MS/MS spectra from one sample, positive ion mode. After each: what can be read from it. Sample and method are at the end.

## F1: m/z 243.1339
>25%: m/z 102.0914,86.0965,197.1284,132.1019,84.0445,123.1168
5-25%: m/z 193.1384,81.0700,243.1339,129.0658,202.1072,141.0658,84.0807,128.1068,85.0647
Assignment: C11H19N2O4+; most likely C11H18N2O4 as [M+H]+. No structure assigned. Likely class: Carboxylic acids and derivatives. Elutes at 1.9 min.
Annotated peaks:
243.1339 precursor
202.1072 C9H16NO4+
197.1284 C10H17N2O2+
141.0658 C6H9N2O2+
132.1019 C6H14NO2+
129.0658 C5H9N2O2+
128.1068 C7H14NO+
123.1168 C9H15+
102.0914 C5H12NO+
86.0965 C5H12N+
85.0647 C5H9O+
84.0807 C5H10N+
84.0445 C4H6NO+
81.0700 C6H9+
Possible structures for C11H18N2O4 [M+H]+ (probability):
CC(C)CC1NC(=O)C(CCC(=O)O)NC1=O: 14%
Pyroglutamylleucine, CC(C)CC(NC(=O)C1CCC(=O)N1)C(=O)O: 6%
3-(5-butan-2-yl-3,6-dioxopiperazin-2-yl)propanoic acid, CCC(C)C1NC(=O)C(CCC(=O)O)NC1=O: 4%
PyroglutamylIsoleucine, CCC(C)C(NC(=O)C1CCC(=O)N1)C(=O)O: 3%
other: 73%

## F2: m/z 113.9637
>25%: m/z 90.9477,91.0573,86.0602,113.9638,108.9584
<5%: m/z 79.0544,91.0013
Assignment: Not annotated. Elutes at 2.0 min.

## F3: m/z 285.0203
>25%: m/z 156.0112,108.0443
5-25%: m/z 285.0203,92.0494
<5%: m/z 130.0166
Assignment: Putatively Sulfachloropyridazine (C10H9ClN4O2S, [M+H]+): c1cc(NS(=O)(=O)c2ccc(N)cc2)nnc1Cl A positional isomer or stereoisomer could give the same spectrum. Belongs to Benzenoids > Benzene and substituted derivatives. Elutes at 2.2 min.
Annotated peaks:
285.0203 precursor
156.0112 C6H6NO2S+ (piece *S(=O)(=O)c1ccc(N)cc1)
130.0166 C4H5ClN3+ (piece *Nc1ccc(Cl)nn1)
108.0443 C6H6NO+
92.0494 C6H6N+ (piece *c1ccc(N)cc1)

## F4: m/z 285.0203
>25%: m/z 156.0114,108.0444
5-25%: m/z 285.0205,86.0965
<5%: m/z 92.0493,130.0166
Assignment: Level 2: Sulfachloropyridazine | C10H9ClN4O2S | [M+H]+ | Nc1ccc(S(=O)(=O)Nc2ccc(Cl)nn2)cc1 A positional isomer or stereoisomer could give the same spectrum. Elutes at 2.5 min.
Annotated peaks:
285.0205 precursor
156.0114 C6H6NO2S+ (piece *S(=O)(=O)c1ccc(N)cc1)
130.0166 C4H5ClN3+ (piece *Nc1ccc(Cl)nn1)
108.0444 C6H6NO+
92.0493 C6H6N+ (piece *c1ccc(N)cc1)

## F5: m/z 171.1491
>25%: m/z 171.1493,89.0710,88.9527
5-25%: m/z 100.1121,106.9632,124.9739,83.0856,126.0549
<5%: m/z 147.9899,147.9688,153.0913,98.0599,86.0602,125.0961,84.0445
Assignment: C9H19N2O+; most likely C9H18N2O as [M+H]+. No structure assigned. Elutes at 2.5 min.
Annotated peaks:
171.1493 precursor
100.1121 C6H14N+
98.0599 C5H8NO+
89.0710 C3H9N2O+
86.0602 C4H8NO+
83.0856 C6H11+
Possible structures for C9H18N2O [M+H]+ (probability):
2-amino-N-cyclohexylpropanamide, CC(N)C(=O)NC1CCCCC1: 14%
1-Cyclohexyl-3-ethylurea, CCNC(=O)NC1CCCCC1: 6%
other: 80%

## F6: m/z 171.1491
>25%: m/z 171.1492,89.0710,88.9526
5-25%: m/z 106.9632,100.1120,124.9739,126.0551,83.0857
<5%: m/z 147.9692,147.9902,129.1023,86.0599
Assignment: C9H19N2O+; most likely C9H18N2O as [M+H]+. No structure assigned. Elutes at 2.7 min.
Annotated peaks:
171.1492 precursor
100.1120 C6H14N+
89.0710 C3H9N2O+
83.0857 C6H11+
Possible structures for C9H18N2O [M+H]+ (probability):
2-amino-N-cyclohexylpropanamide, CC(N)C(=O)NC1CCCCC1: 14%
1-Cyclohexyl-3-ethylurea, CCNC(=O)NC1CCCCC1: 6%
other: 80%

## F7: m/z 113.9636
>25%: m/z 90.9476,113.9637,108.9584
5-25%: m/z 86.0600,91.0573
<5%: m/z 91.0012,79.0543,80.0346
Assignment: No annotation. Elutes at 4.0 min.

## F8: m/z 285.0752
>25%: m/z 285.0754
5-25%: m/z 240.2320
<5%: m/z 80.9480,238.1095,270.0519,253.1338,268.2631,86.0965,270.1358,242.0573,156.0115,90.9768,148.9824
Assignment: No annotation. Elutes at 4.1 min.

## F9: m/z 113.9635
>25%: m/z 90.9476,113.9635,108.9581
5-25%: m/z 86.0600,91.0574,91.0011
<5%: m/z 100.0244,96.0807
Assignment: Unassigned. Elutes at 4.2 min.

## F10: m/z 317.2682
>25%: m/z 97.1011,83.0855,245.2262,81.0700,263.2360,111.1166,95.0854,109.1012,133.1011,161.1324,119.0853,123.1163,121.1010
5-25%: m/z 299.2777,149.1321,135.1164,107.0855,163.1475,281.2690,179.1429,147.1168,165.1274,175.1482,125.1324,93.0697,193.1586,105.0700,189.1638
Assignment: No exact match. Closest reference: 8-hydroxy-8-(3-octyloxiran-2-yl)octanoic acid, CCCCCCCCC1OC1C(O)CCCCCCC(=O)O ([M+H]+ 315.2530), shifted by +2.0157 (+H2). Ion C18H37O4+, neutral C18H36O4. The formula is firmer than the structure. Elutes at 4.3 min.
Annotated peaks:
263.2360 C18H31O+
245.2262 C18H29+
165.1274 C11H17O+
163.1475 C12H19+
161.1324 C12H17+
149.1321 C11H17+
147.1168 C11H15+
135.1164 C10H15+
133.1011 C10H13+
125.1324 C9H17+
123.1163 C9H15+
121.1010 C9H13+
119.0853 C9H11+
111.1166 C8H15+
109.1012 C8H13+
107.0855 C8H11+
105.0700 C8H9+
97.1011 C7H13+
95.0854 C7H11+
93.0697 C7H9+
83.0855 C6H11+
81.0700 C6H9+

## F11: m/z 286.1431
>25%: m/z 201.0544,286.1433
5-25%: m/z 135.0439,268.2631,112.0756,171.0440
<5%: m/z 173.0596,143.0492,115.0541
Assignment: [M+H]+, C17H19NO3, N1(C(=O)C=CC=Cc2ccc3c(c2)OCO3)CCCCC1, Piperine [level 2] A positional isomer or stereoisomer could give the same spectrum. Elutes at 4.4 min.
Annotated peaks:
286.1433 precursor
201.0544 C12H9O3+ (piece *C(=O)C=CC=Cc1ccc2c(c1)OCO2)
173.0596 C11H9O2+ (piece *C=CC=Cc1ccc2c(c1)OCO2)
171.0440 C11H7O2+
143.0492 C10H7O+
135.0439 C8H7O2+
115.0541 C9H7+
112.0756 C6H10NO+ (piece *C(=O)N1CCCCC1)

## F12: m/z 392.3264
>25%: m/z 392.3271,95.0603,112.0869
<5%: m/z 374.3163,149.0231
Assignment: C23H42N3O2+; most likely C23H41N3O2 as [M+H]+. No structure assigned. Likely class: Fatty Acyls. Elutes at 4.4 min.
Annotated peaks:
392.3271 precursor
374.3163 C23H40N3O+
112.0869 C5H10N3+
95.0603 C5H7N2+

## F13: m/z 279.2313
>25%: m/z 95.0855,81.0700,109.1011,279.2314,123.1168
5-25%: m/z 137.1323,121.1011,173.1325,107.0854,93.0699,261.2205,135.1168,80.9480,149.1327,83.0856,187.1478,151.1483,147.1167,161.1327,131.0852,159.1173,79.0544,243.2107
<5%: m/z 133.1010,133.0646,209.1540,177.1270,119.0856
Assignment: FA 18:3, C18H30O2, [M+H]+ (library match). Elutes at 5.0 min.
Annotated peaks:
279.2314 precursor
261.2205 C18H29O+
243.2107 C18H27+
209.1540 C13H21O2+
177.1270 C12H17O+
161.1327 C12H17+
151.1483 C11H19+
149.1327 C11H17+
147.1167 C11H15+
137.1323 C10H17+
135.1168 C10H15+
133.1010 C10H13+
131.0852 C10H11+
123.1168 C9H15+
121.1011 C9H13+
119.0856 C9H11+
109.1011 C8H13+
107.0854 C8H11+
95.0855 C7H11+
93.0699 C7H9+
83.0856 C6H11+
81.0700 C6H9+
79.0544 C6H7+

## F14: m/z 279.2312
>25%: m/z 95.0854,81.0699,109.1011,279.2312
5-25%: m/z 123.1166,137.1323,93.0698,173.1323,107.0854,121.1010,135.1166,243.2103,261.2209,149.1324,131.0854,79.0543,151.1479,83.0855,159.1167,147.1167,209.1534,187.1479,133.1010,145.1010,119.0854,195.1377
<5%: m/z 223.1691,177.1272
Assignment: FA 18:3, C18H30O2, [M+H]+ (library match). Belongs to fatty acid. Elutes at 5.1 min.
Annotated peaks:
279.2312 precursor
261.2209 C18H29O+
243.2103 C18H27+
223.1691 C14H23O2+
209.1534 C13H21O2+
195.1377 C12H19O2+
177.1272 C12H17O+
151.1479 C11H19+
149.1324 C11H17+
147.1167 C11H15+
145.1010 C11H13+
137.1323 C10H17+
135.1166 C10H15+
133.1010 C10H13+
131.0854 C10H11+
123.1166 C9H15+
121.1010 C9H13+
119.0854 C9H11+
109.1011 C8H13+
107.0854 C8H11+
95.0854 C7H11+
93.0698 C7H9+
83.0855 C6H11+
81.0699 C6H9+
79.0543 C6H7+

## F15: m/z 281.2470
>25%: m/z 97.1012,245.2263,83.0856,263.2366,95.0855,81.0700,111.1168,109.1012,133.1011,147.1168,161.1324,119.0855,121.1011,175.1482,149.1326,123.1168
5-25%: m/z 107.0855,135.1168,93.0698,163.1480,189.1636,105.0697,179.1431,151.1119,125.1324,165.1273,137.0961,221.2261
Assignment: C18H33O2+; most likely C18H32O2 as [M+H]+. No structure assigned. Likely class: Fatty Acyls. Elutes at 5.3 min.
Annotated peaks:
263.2366 C18H31O+
245.2263 C18H29+
221.2261 C16H29+
179.1431 C12H19O+
165.1273 C11H17O+
163.1480 C12H19+
151.1119 C10H15O+
149.1326 C11H17+
147.1168 C11H15+
137.0961 C9H13O+
135.1168 C10H15+
133.1011 C10H13+
125.1324 C9H17+
123.1168 C9H15+
121.1011 C9H13+
119.0855 C9H11+
111.1168 C8H15+
109.1012 C8H13+
107.0855 C8H11+
105.0697 C8H9+
97.1012 C7H13+
95.0855 C7H11+
93.0698 C7H9+
83.0856 C6H11+
81.0700 C6H9+

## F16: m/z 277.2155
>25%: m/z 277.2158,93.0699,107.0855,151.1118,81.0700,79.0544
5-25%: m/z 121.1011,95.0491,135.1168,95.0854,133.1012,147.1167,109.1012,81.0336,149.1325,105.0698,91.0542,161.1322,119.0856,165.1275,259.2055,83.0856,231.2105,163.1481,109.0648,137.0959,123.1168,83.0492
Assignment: Ion formula C18H29O2+; adduct and structure open. Elutes at 5.3 min.
Annotated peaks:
277.2158 precursor
259.2055 C18H27O+
231.2105 C17H27+
165.1275 C11H17O+
163.1481 C12H19+
161.1322 C12H17+
151.1118 C10H15O+
149.1325 C11H17+
147.1167 C11H15+
137.0959 C9H13O+
135.1168 C10H15+
133.1012 C10H13+
123.1168 C9H15+
121.1011 C9H13+
119.0856 C9H11+
109.1012 C8H13+
109.0648 C7H9O+
107.0855 C8H11+
105.0698 C8H9+
95.0854 C7H11+
95.0491 C6H7O+
93.0699 C7H9+
91.0542 C7H7+
83.0856 C6H11+
83.0492 C5H7O+
81.0700 C6H9+
81.0336 C5H5O+
79.0544 C6H7+

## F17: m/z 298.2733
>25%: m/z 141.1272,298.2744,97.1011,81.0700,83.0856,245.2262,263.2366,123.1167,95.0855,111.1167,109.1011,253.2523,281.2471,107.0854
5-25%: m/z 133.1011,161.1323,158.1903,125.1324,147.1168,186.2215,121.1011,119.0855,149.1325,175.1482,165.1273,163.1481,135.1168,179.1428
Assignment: Ion formula C18H36NO2+; adduct and structure open. Likely class: Fatty Acyls. Elutes at 5.3 min.
Annotated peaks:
298.2744 precursor
281.2471 C18H33O2+
263.2366 C18H31O+
253.2523 C17H33O+
245.2262 C18H29+
186.2215 C12H28N+
163.1481 C12H19+
161.1323 C12H17+
158.1903 C10H24N+
149.1325 C11H17+
147.1168 C11H15+
141.1272 C9H17O+
135.1168 C10H15+
133.1011 C10H13+
125.1324 C9H17+
123.1167 C9H15+
121.1011 C9H13+
119.0855 C9H11+
111.1167 C8H15+
109.1011 C8H13+
107.0854 C8H11+
97.1011 C7H13+
95.0855 C7H11+
83.0856 C6H11+
81.0700 C6H9+

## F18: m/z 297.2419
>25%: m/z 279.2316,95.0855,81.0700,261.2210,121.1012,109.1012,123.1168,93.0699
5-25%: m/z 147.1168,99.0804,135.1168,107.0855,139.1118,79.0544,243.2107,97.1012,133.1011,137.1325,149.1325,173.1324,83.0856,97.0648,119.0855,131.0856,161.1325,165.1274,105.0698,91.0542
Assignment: Ion formula C18H33O3+; adduct and structure open. Elutes at 5.4 min.
Annotated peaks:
279.2316 C18H31O2+
261.2210 C18H29O+
243.2107 C18H27+
165.1274 C11H17O+
161.1325 C12H17+
149.1325 C11H17+
147.1168 C11H15+
139.1118 C9H15O+
137.1325 C10H17+
135.1168 C10H15+
133.1011 C10H13+
131.0856 C10H11+
123.1168 C9H15+
121.1012 C9H13+
119.0855 C9H11+
109.1012 C8H13+
107.0855 C8H11+
105.0698 C8H9+
99.0804 C6H11O+
97.1012 C7H13+
97.0648 C6H9O+
95.0855 C7H11+
93.0699 C7H9+
91.0542 C7H7+
83.0856 C6H11+
81.0700 C6H9+
79.0544 C6H7+

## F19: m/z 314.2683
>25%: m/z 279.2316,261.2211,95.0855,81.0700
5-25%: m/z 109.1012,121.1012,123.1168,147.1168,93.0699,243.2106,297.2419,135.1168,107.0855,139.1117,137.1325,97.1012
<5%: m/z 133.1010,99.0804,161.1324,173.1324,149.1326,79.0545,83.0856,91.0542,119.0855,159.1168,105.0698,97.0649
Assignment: Ion formula C18H36NO3+; adduct and structure open. Elutes at 5.4 min.
Annotated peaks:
297.2419 C18H33O3+
279.2316 C18H31O2+
261.2211 C18H29O+
243.2106 C18H27+
161.1324 C12H17+
149.1326 C11H17+
147.1168 C11H15+
139.1117 C9H15O+
137.1325 C10H17+
135.1168 C10H15+
133.1010 C10H13+
123.1168 C9H15+
121.1012 C9H13+
109.1012 C8H13+
107.0855 C8H11+
99.0804 C6H11O+
97.1012 C7H13+
95.0855 C7H11+
93.0699 C7H9+
83.0856 C6H11+
81.0700 C6H9+
79.0545 C6H7+

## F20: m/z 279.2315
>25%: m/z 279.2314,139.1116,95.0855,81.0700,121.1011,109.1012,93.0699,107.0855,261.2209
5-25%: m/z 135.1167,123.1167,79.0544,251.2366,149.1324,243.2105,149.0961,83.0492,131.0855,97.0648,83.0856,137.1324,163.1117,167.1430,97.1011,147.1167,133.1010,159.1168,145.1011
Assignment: Ion formula C18H31O2+; adduct and structure open. Likely class: Fatty Acyls. Elutes at 5.5 min.
Annotated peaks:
279.2314 precursor
261.2209 C18H29O+
251.2366 C17H31O+
243.2105 C18H27+
167.1430 C11H19O+
163.1117 C11H15O+
149.1324 C11H17+
149.0961 C10H13O+
147.1167 C11H15+
145.1011 C11H13+
139.1116 C9H15O+
137.1324 C10H17+
135.1167 C10H15+
133.1010 C10H13+
131.0855 C10H11+
123.1167 C9H15+
121.1011 C9H13+
109.1012 C8H13+
107.0855 C8H11+
97.1011 C7H13+
97.0648 C6H9O+
95.0855 C7H11+
93.0699 C7H9+
83.0856 C6H11+
83.0492 C5H7O+
81.0700 C6H9+
79.0544 C6H7+

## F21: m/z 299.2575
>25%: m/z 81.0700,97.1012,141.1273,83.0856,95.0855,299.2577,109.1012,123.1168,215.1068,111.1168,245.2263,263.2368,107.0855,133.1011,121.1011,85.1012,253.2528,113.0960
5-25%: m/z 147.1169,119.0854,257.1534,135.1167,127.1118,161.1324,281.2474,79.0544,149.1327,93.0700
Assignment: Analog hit: FA 18:2 | [M+H]+ | delta +18.0106 | +H2O. Ion formula C18H35O3+. The formula is firmer than the structure. Elutes at 5.8 min.
Annotated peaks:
299.2577 precursor
281.2474 C18H33O2+
263.2368 C18H31O+
245.2263 C18H29+
161.1324 C12H17+
149.1327 C11H17+
147.1169 C11H15+
141.1273 C9H17O+
135.1167 C10H15+
133.1011 C10H13+
127.1118 C8H15O+
123.1168 C9H15+
121.1011 C9H13+
119.0854 C9H11+
113.0960 C7H13O+
111.1168 C8H15+
109.1012 C8H13+
107.0855 C8H11+
97.1012 C7H13+
95.0855 C7H11+
93.0700 C7H9+
85.1012 C6H13+
83.0856 C6H11+
81.0700 C6H9+

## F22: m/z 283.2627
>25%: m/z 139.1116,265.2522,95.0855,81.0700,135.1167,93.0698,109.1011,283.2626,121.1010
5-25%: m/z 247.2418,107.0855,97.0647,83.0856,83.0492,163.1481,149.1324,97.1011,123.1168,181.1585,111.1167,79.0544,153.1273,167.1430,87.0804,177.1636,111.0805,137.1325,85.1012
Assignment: Ion formula C18H35O2+; adduct and structure open. Elutes at 5.8 min.
Annotated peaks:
283.2626 precursor
265.2522 C18H33O+
247.2418 C18H31+
181.1585 C12H21O+
167.1430 C11H19O+
153.1273 C10H17O+
149.1324 C11H17+
139.1116 C9H15O+
137.1325 C10H17+
135.1167 C10H15+
123.1168 C9H15+
121.1010 C9H13+
111.1167 C8H15+
111.0805 C7H11O+
109.1011 C8H13+
107.0855 C8H11+
97.1011 C7H13+
97.0647 C6H9O+
95.0855 C7H11+
93.0698 C7H9+
87.0804 C5H11O+
85.1012 C6H13+
83.0856 C6H11+
83.0492 C5H7O+
81.0700 C6H9+
79.0544 C6H7+

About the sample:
Sample origin: Homo sapiens
Instrument: Q Exactive
Extract: methanol-water (1:1)
Material: tooth powder
Clinical group: no disease reported
Method: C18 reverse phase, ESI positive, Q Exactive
Study: phase2 1000 teeth
MassIVE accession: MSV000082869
